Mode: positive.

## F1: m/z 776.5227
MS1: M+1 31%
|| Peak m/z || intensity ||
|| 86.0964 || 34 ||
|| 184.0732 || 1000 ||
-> Fragments are those of a phosphatidylcholine. Mass fits PC 36:7, C44H74NO8P, as [M+H]+. Observed at 6.6 min. Energy setting: 30.
Peaks: 184.0732: C5H15NO4P+

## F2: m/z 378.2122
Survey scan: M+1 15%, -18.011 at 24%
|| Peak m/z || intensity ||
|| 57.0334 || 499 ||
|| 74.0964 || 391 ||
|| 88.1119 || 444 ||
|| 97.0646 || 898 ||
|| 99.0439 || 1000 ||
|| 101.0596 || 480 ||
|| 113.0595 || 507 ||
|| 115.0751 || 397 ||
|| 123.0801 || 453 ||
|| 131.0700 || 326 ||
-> Ion formula C17H32NO8+; adduct and structure open. Confidence 0.91. Observed at 6.7 min. Energy setting: 30.
Peaks: 131.0700: C6H11O3+; 123.0801: C8H11O+; 115.0751: C6H11O2+; 113.0595: C6H9O2+; 101.0596: C5H9O2+; 99.0439: C5H7O2+; 97.0646: C6H9O+; 57.0334: C3H5O+

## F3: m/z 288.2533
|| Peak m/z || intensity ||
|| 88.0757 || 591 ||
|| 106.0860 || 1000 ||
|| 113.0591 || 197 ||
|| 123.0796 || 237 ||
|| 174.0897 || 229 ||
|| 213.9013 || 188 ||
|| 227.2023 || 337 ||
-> [M+H]+ of C16H33NO3: Lauryl diethanolamide, CCCCCCCCCCCC(=O)N(CCO)CCO, or an isomer much like it. Class: Fatty Acyls. Confidence 0.95. Observed at 6.8 min. Energy setting: 30.
Peaks: 123.0796: C8H11O+; 113.0591: C6H9O2+; 106.0860: C4H12NO2+; 88.0757: C4H10NO+
Possible structures for C16H33NO3 [M+H]+ (probability): Lauryl diethanolamide, CCCCCCCCCCCC(=O)N(CCO)CCO, p=0.15; other, p=0.85

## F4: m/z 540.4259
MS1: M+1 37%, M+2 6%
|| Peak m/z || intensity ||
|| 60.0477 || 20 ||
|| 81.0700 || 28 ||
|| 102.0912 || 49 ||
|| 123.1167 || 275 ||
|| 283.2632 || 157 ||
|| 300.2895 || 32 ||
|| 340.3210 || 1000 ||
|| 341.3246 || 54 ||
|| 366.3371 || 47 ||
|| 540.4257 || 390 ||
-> Ion formula C31H58NO6+; adduct and structure open. Class: Fatty Acyls. Confidence 0.96. Observed at 6.6 min. Energy setting: 30.
Peaks: 540.4257: precursor; 366.3371: C23H44NO2+; 340.3210: C21H42NO2+; 283.2632: C18H35O2+; 123.1167: C9H15+; 102.0912: C5H12NO+

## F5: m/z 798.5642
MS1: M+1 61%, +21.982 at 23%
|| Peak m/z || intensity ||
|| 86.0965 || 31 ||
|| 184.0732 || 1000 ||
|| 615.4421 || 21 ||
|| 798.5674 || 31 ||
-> Lipid PC 36:4;O (C44H80NO9P, [M+H]+); chains and positions are not fixed. Confidence 0.94. Observed at 6.7 min. Energy setting: 30.
Peaks: 798.5674: precursor; 184.0732: C5H15NO4P+

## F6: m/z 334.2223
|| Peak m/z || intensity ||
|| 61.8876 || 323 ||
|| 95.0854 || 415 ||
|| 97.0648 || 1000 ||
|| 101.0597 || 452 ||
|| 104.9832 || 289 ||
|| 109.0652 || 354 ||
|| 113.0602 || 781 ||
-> Ion formula C16H32NO6+; adduct and structure open. Confidence 0.95. Observed at 6.9 min. Energy setting: 30.
Peaks: 113.0602: C6H9O2+; 109.0652: C7H9O+; 101.0597: C5H9O2+; 97.0648: C6H9O+; 95.0854: C7H11+

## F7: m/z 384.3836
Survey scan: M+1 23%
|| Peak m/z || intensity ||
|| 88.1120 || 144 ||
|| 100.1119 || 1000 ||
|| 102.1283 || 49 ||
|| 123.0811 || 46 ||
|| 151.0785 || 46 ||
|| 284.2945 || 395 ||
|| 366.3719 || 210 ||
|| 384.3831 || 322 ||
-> Likely formula C24H49NO2 ([M+H]+, ion C24H50NO2+). Class: Fatty Acyls. Confidence 0.88. Observed at 6.8 min. Energy setting: 30.
Peaks: 384.3831: precursor; 366.3719: C24H48NO+ loss of H2O; 284.2945: C18H38NO+; 123.0811: C8H11O+; 102.1283: C6H16N+; 100.1119: C6H14N+; 88.1120: C5H14N+

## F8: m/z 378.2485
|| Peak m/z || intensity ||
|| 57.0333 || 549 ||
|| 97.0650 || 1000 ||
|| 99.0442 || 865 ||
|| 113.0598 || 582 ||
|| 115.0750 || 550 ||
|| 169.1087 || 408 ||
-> Ion formula C18H36NO7+; adduct and structure open. Confidence 0.90. Observed at 6.8 min. Energy setting: 30.
Peaks: 115.0750: C6H11O2+; 113.0598: C6H9O2+; 99.0442: C5H7O2+; 97.0650: C6H9O+; 57.0333: C3H5O+

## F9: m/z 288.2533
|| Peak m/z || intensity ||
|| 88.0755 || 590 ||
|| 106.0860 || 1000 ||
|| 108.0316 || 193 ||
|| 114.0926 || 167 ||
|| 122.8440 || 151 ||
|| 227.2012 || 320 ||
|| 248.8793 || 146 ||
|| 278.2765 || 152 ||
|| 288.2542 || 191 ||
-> [M+H]+ of C16H33NO3: Lauryl diethanolamide, CCCCCCCCCCCC(=O)N(CCO)CCO, or an isomer much like it. Class: Fatty Acyls. Confidence 0.95. Observed at 6.9 min. Energy setting: 30.
Peaks: 288.2542: precursor; 227.2012: C14H27O2+ loss of C2H7NO; 106.0860: C4H12NO2+; 88.0755: C4H10NO+
Possible structures for C16H33NO3 [M+H]+ (probability): Lauryl diethanolamide, CCCCCCCCCCCC(=O)N(CCO)CCO, p=0.15; other, p=0.85

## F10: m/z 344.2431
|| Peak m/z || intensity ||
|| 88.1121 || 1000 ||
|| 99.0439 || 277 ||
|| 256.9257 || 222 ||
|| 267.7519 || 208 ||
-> Ion formula C18H34NO5+; adduct and structure open. Confidence 0.91. Observed at 7.0 min. Energy setting: 30.
Peaks: 99.0439: C5H7O2+; 88.1121: C5H14N+

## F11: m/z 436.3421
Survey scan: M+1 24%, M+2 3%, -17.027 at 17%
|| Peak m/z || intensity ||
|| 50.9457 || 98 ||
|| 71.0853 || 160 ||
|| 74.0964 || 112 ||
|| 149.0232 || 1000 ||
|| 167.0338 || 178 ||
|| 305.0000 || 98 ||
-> Likely formula C26H42O4 ([M+NH4]+, ion C26H46NO4+). Class: Benzene and substituted derivatives. Confidence 0.94. Observed at 6.8 min. Energy setting: 30.
Peaks: 167.0338: C8H7O4+; 149.0232: C8H5O3+; 71.0853: C5H11+

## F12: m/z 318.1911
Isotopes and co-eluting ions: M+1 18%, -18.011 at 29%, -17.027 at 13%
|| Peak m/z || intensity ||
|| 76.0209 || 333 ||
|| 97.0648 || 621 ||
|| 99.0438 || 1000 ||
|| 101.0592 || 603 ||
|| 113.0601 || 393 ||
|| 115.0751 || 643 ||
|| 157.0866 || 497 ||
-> Likely formula C15H24O6 ([M+NH4]+, ion C15H28NO6+). Confidence 0.90. Observed at 6.7 min. Energy setting: 30.
Peaks: 157.0866: C8H13O3+; 115.0751: C6H11O2+; 113.0601: C6H9O2+; 101.0592: C5H9O2+; 99.0438: C5H7O2+; 97.0648: C6H9O+

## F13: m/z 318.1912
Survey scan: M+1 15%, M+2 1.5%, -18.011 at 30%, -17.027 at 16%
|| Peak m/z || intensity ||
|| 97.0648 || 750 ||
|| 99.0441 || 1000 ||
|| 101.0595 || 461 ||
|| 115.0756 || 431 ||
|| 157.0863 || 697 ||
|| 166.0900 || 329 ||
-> Likely formula C15H24O6 ([M+NH4]+, ion C15H28NO6+). Confidence 0.90. Observed at 6.9 min. Energy setting: 30.
Peaks: 157.0863: C8H13O3+; 115.0756: C6H11O2+; 101.0595: C5H9O2+; 99.0441: C5H7O2+; 97.0648: C6H9O+

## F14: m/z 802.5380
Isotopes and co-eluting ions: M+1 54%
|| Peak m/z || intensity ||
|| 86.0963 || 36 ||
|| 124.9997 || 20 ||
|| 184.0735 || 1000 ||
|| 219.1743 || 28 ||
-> [M+H]+ of PC 38:8, C46H76NO8P (rule-based lipid annotation). Observed at 6.9 min. Energy setting: 30.
Peaks: 184.0735: C5H15NO4P+

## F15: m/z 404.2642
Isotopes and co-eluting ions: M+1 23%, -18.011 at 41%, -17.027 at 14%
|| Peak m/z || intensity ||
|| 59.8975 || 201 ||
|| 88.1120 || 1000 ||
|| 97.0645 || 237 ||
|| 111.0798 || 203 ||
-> Ion formula C20H38NO7+; adduct and structure open. Confidence 0.91. Observed at 6.9 min. Energy setting: 30.
Peaks: 111.0798: C7H11O+; 97.0645: C6H9O+; 88.1120: C5H14N+

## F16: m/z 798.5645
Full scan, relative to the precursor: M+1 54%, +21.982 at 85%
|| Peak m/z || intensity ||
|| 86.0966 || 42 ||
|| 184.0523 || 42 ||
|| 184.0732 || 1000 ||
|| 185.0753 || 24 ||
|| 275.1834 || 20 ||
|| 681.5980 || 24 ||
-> Likely formula C44H80NO9P ([M+H]+, ion C44H81NO9P+). Class: Glycerophospholipids. Confidence 0.92. Observed at 6.8 min. Energy setting: 30.
Peaks: 184.0732: C5H15NO4P+; 86.0966: C5H12N+

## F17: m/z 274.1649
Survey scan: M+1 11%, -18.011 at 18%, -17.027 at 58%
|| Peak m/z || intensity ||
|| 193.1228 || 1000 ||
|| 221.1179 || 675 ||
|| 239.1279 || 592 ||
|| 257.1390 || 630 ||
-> Ion formula C13H24NO5+; adduct and structure open. Confidence 0.99. Observed at 6.8 min. Energy setting: 30.
Peaks: 239.1279: C13H19O4+ loss of H2O + NH3; 193.1228: C12H17O2+ loss of CH7NO3

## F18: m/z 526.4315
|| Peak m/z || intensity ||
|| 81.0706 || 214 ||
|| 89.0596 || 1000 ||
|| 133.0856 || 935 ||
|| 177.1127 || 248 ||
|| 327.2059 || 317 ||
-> Likely formula C27H56O8 ([M+NH4]+, ion C27H60NO8+). Class: Organooxygen compounds. Confidence 0.98. Observed at 6.9 min. Energy setting: 30.
Peaks: 81.0706: C6H9+
Possible structures for C27H56O8 [M+NH4]+ (probability): CCCCCCCCCCCCCOCCOCCOCCOCCOCCOCCOCCO, p=0.19; CCCCCCCCCCCC(C)OCCOCCOCCOCCOCCOCCOCCO (in silico), p=0.10; other, p=0.71

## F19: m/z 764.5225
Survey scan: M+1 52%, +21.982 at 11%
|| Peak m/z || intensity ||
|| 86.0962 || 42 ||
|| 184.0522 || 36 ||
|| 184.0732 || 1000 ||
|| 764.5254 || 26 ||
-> Ion formula C43H75NO8P+; adduct and structure open. Class: Glycerophospholipids. Confidence 0.99. Observed at 6.9 min. Energy setting: 30.
Peaks: 764.5254: precursor; 184.0732: C5H15NO4P+; 86.0962: C5H12N+

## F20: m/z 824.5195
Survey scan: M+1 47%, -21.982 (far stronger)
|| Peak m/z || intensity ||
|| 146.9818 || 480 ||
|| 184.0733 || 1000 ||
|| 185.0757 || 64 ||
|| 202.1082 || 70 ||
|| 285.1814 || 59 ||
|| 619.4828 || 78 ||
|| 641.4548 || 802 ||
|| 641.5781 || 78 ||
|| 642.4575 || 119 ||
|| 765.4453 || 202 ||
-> Ion formula C46H76NNaO8P+; adduct and structure open. Class: Glycerophospholipids. Confidence 0.99. Observed at 6.9 min. Energy setting: 30.
Peaks: 765.4453: C43H67NaO8P+ loss of C3H9N; 146.9818: C2H5NaO4P+

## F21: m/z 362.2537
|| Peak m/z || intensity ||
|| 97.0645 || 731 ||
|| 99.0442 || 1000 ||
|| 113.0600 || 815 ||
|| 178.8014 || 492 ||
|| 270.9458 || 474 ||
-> Ion formula C18H36NO6+; adduct and structure open. Confidence 0.94. Observed at 6.8 min. Energy setting: 30.
Peaks: 113.0600: C6H9O2+; 99.0442: C5H7O2+; 97.0645: C6H9O+

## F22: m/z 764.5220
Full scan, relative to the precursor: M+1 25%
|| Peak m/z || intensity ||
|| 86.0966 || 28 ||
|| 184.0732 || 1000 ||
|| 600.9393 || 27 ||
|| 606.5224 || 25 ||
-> Ion formula C43H75NO8P+; adduct and structure open. Class: Glycerophospholipids. Confidence 0.91. Observed at 6.8 min. Energy setting: 30.
Peaks: 184.0732: C5H15NO4P+

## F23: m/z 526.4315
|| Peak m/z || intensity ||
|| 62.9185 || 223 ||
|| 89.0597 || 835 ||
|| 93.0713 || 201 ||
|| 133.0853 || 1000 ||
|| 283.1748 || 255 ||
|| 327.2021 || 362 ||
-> Likely formula C27H56O8 ([M+NH4]+, ion C27H60NO8+). Class: Organooxygen compounds. Confidence 0.95. Observed at 6.6 min. Energy setting: 30.
Peaks: 283.1748: C12H27O7+
Possible structures for C27H56O8 [M+NH4]+ (probability): CCCCCCCCCCCCCOCCOCCOCCOCCOCCOCCOCCO, p=0.19; CCCCCCCCCCCC(C)OCCOCCOCCOCCOCCOCCOCCO (in silico), p=0.10; other, p=0.71

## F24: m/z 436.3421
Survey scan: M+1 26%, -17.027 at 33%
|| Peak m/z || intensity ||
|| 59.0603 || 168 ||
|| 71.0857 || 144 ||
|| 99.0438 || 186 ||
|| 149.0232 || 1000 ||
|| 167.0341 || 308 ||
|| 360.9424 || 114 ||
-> Likely formula C26H42O4 ([M+NH4]+, ion C26H46NO4+). Class: Benzene and substituted derivatives. Confidence 0.94. Observed at 6.7 min. Energy setting: 30.
Peaks: 167.0341: C8H7O4+; 149.0232: C8H5O3+; 99.0438: C5H7O2+; 71.0857: C5H11+

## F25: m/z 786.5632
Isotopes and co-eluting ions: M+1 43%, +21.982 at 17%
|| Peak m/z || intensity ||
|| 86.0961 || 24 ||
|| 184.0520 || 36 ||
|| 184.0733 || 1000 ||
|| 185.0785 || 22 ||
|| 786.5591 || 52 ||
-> Best ion formula, uncertain: C43H81NO9P+. Observed at 6.6 min. Energy setting: 30.
Peaks: 786.5591: precursor; 184.0733: C5H15NO4P+

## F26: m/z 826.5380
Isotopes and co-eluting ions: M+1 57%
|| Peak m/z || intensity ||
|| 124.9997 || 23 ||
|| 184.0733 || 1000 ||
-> Lipid PC 40:10 (C48H76NO8P, [M+H]+); chains and positions are not fixed. Confidence 0.99. Observed at 6.7 min. Energy setting: 30.
Peaks: 184.0733: C5H15NO4P+

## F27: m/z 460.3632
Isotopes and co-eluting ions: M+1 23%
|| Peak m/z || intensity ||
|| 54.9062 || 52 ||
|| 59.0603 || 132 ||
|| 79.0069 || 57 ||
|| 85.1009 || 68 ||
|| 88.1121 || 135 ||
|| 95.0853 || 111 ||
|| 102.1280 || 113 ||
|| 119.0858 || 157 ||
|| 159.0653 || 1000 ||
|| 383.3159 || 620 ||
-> Ion formula C25H50NO6+; adduct and structure open. Class: Glycerolipids. Confidence 0.99. Observed at 6.9 min. Energy setting: 30.
Peaks: 383.3159: C23H43O4+ loss of C2H7NO2; 159.0653: C7H11O4+; 119.0858: C9H11+; 95.0853: C7H11+; 85.1009: C6H13+

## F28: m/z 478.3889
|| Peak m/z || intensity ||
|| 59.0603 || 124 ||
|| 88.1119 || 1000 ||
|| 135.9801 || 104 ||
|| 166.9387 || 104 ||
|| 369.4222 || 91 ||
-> Ion formula C29H52NO4+; adduct and structure open. Class: Steroids and steroid derivatives. Confidence 0.92. Observed at 6.9 min. Energy setting: 30.
Peaks: 88.1119: C5H14N+

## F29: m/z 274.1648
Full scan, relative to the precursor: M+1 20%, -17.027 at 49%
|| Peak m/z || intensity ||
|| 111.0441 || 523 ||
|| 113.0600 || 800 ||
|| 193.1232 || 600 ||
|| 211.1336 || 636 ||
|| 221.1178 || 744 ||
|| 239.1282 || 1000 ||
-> Likely formula C13H20O5 ([M+NH4]+, ion C13H24NO5+). Confidence 0.99. Observed at 6.6 min. Energy setting: 30.
Peaks: 239.1282: C13H19O4+ loss of H2O + NH3; 221.1178: C13H17O3+ loss of 2 H2O + NH3; 113.0600: C6H9O2+; 111.0441: C6H7O2+

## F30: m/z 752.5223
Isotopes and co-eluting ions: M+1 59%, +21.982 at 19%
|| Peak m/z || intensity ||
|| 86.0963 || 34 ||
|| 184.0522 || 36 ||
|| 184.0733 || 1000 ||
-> Lipid: PC 34:5 (C42H74NO8P, [M+H]+). Observed at 6.8 min. Energy setting: 30.
Peaks: 184.0733: C5H15NO4P+

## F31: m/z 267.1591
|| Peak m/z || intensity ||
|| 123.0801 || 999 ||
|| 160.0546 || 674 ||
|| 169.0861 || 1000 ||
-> Ion formula C15H23O4+; adduct and structure open. Confidence 0.94. Observed at 7.0 min. Energy setting: 30.
Peaks: 169.0861: C9H13O3+ loss of C6H10O; 123.0801: C8H11O+

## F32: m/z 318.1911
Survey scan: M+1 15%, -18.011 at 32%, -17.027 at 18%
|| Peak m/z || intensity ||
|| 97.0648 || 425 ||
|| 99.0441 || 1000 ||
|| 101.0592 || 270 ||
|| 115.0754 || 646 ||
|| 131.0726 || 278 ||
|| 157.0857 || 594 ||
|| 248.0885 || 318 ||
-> Ion formula C15H28NO6+; adduct and structure open. Confidence 0.99. Observed at 6.8 min. Energy setting: 30.
Peaks: 157.0857: C8H13O3+; 115.0754: C6H11O2+; 101.0592: C5H9O2+; 99.0441: C5H7O2+; 97.0648: C6H9O+

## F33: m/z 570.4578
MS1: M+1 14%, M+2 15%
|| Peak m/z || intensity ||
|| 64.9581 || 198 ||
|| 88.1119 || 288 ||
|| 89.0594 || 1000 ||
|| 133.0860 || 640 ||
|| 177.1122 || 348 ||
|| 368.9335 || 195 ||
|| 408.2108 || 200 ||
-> Ion formula C29H64NO9+; adduct and structure open. Class: Organooxygen compounds. Confidence 0.97. Observed at 6.9 min. Energy setting: 30.
Peaks: 177.1122: C8H17O4+; 133.0860: C6H13O3+; 89.0594: C4H9O2+

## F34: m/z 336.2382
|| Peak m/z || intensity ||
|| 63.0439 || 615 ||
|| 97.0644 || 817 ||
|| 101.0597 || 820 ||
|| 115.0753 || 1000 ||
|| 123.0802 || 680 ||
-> Ion formula C16H34NO6+; adduct and structure open. Confidence 0.90. Observed at 6.9 min. Energy setting: 30.
Peaks: 123.0802: C8H11O+; 115.0753: C6H11O2+; 101.0597: C5H9O2+; 97.0644: C6H9O+; 63.0439: C2H7O2+

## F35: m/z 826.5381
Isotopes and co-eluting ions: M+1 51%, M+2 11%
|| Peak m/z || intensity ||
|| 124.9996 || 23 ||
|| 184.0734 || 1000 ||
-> PC 40:10, C48H76NO8P, [M+H]+; phosphatidylcholine by its class-specific fragments. Observed at 6.8 min. Energy setting: 30.
Peaks: 184.0734: C5H15NO4P+

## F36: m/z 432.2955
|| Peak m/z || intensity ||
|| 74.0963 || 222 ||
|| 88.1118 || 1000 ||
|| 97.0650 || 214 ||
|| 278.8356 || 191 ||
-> Ion formula C22H42NO7+; adduct and structure open. Confidence 0.90. Observed at 7.0 min. Energy setting: 30.
Peaks: 97.0650: C6H9O+; 88.1118: C5H14N+; 74.0963: C4H12N+

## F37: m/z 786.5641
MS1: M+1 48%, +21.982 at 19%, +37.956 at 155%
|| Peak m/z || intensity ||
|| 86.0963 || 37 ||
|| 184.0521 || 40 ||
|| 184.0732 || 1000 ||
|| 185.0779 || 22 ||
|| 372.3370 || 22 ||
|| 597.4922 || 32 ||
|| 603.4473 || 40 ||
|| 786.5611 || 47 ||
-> Best ion formula, uncertain: C43H81NO9P+. Observed at 7.0 min. Energy setting: 30.
Peaks: 786.5611: precursor; 184.0732: C5H15NO4P+

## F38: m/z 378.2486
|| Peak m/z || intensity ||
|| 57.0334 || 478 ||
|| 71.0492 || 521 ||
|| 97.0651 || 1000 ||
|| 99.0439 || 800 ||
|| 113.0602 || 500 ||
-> Ion formula C18H36NO7+; adduct and structure open. Confidence 0.96. Observed at 6.9 min. Energy setting: 30.
Peaks: 113.0602: C6H9O2+; 99.0439: C5H7O2+; 97.0651: C6H9O+; 71.0492: C4H7O+; 57.0334: C3H5O+

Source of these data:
Source: Caenorhabditis elegans
MS platform: Thermo Orbitrap ID-X Tribrid
Sample: time: day 1 adult; method: positive mode lipidomics, C18; medium: NGM plates with OP50, 51 mM NaCl; genotype: osm-8(dr170) mutant; material: whole worms (day 1 adults); sample source: C.Elegans tissue
Study: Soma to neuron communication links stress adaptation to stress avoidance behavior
